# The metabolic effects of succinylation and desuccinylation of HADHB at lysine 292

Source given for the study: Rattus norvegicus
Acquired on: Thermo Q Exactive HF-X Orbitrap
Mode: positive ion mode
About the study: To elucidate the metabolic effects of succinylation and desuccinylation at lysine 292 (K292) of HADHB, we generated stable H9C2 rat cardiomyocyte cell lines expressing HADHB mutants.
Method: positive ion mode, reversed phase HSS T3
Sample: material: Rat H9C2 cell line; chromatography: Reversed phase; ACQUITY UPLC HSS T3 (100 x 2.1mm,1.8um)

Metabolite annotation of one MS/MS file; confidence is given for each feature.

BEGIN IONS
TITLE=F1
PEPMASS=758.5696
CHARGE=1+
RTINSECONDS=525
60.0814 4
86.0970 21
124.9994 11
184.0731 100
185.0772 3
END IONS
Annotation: [M+H]+ of PC 34:2, C42H80NO8P (rule-based lipid annotation).
Peak formulas, by exact mass: 60.0814 = C3H10N+; 86.0970 = C5H12N+; 124.9994 = C2H6O4P+; 184.0731 = C5H15NO4P+

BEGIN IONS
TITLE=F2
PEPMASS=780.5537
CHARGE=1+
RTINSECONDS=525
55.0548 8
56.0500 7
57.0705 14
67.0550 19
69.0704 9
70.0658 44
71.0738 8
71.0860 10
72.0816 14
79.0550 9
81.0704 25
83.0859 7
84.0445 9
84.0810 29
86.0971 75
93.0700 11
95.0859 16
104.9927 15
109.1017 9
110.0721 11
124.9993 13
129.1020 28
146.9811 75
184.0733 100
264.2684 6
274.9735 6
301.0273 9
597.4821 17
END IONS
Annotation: Composition C42H80NNaO8P+; not identified further. Class: Glycerophospholipids. This ion alone may not settle the call.
Peak formulas, by exact mass: 55.0548 = C4H7+; 56.0500 = C3H6N+; 57.0705 = C4H9+; 67.0550 = C5H7+; 69.0704 = C5H9+; 70.0658 = C4H8N+; 71.0860 = C5H11+; 72.0816 = C4H10N+; 79.0550 = C6H7+; 81.0704 = C6H9+; 83.0859 = C6H11+; 84.0445 = C4H6NO+; 84.0810 = C5H10N+; 86.0971 = C5H12N+; 93.0700 = C7H9+; 95.0859 = C7H11+; 109.1017 = C8H13+; 146.9811 = C2H5NaO4P+; 264.2684 = C18H34N+

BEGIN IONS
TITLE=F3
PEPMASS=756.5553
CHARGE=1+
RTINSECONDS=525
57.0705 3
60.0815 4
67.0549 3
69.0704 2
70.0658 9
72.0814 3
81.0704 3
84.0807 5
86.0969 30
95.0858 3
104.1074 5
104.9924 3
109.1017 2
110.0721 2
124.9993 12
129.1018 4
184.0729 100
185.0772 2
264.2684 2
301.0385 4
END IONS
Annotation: [M+H]+ of PC 34:3, C42H78NO8P (rule-based lipid annotation).
Peak formulas, by exact mass: 70.0658 = C4H8N+; 84.0807 = C5H10N+; 86.0969 = C5H12N+; 104.1074 = C5H14NO+; 124.9993 = C2H6O4P+; 184.0729 = C5H15NO4P+

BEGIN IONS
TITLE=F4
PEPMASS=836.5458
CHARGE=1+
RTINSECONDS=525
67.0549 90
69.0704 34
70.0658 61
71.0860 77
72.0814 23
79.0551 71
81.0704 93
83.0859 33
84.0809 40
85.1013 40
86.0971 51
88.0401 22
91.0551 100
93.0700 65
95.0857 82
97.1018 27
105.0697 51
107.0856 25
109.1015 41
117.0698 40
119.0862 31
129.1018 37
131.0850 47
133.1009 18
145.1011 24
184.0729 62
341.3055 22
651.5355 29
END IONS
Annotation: C46H79NO10P+; most likely C46H78NO10P as [M+H]+. No structure assigned. Class: Glycerophospholipids.
Peak formulas, by exact mass: 67.0549 = C5H7+; 69.0704 = C5H9+; 70.0658 = C4H8N+; 71.0860 = C5H11+; 72.0814 = C4H10N+; 79.0551 = C6H7+; 81.0704 = C6H9+; 83.0859 = C6H11+; 84.0809 = C5H10N+; 85.1013 = C6H13+; 86.0971 = C5H12N+; 88.0401 = C3H6NO2+; 91.0551 = C7H7+; 93.0700 = C7H9+; 95.0857 = C7H11+; 97.1018 = C7H13+; 105.0697 = C8H9+; 107.0856 = C8H11+; 109.1015 = C8H13+; 117.0698 = C9H9+; 119.0862 = C9H11+; 131.0850 = C10H11+; 133.1009 = C10H13+; 145.1011 = C11H13+; 184.0729 = C5H15NO4P+; 341.3055 = C21H41O3+

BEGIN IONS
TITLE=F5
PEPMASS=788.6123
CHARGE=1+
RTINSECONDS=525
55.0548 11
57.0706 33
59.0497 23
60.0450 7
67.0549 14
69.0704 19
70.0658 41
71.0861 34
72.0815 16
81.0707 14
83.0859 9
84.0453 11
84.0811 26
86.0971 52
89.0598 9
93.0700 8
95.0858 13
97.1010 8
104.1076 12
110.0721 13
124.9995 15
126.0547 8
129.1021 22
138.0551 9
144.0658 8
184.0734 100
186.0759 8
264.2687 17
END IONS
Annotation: Fragments are those of a phosphatidylcholine. Mass fits PC 36:1, C44H86NO8P, as [M+H]+.
Peak formulas, by exact mass: 55.0548 = C4H7+; 57.0706 = C4H9+; 59.0497 = C3H7O+; 60.0450 = C2H6NO+; 67.0549 = C5H7+; 69.0704 = C5H9+; 70.0658 = C4H8N+; 71.0861 = C5H11+; 72.0815 = C4H10N+; 81.0707 = C6H9+; 83.0859 = C6H11+; 84.0453 = C4H6NO+; 84.0811 = C5H10N+; 86.0971 = C5H12N+; 93.0700 = C7H9+; 95.0858 = C7H11+; 97.1010 = C7H13+; 104.1076 = C5H14NO+; 124.9995 = C2H6O4P+; 126.0547 = C6H8NO2+; 138.0551 = C7H8NO2+; 144.0658 = C6H10NO3+; 184.0734 = C5H15NO4P+; 264.2687 = C18H34N+
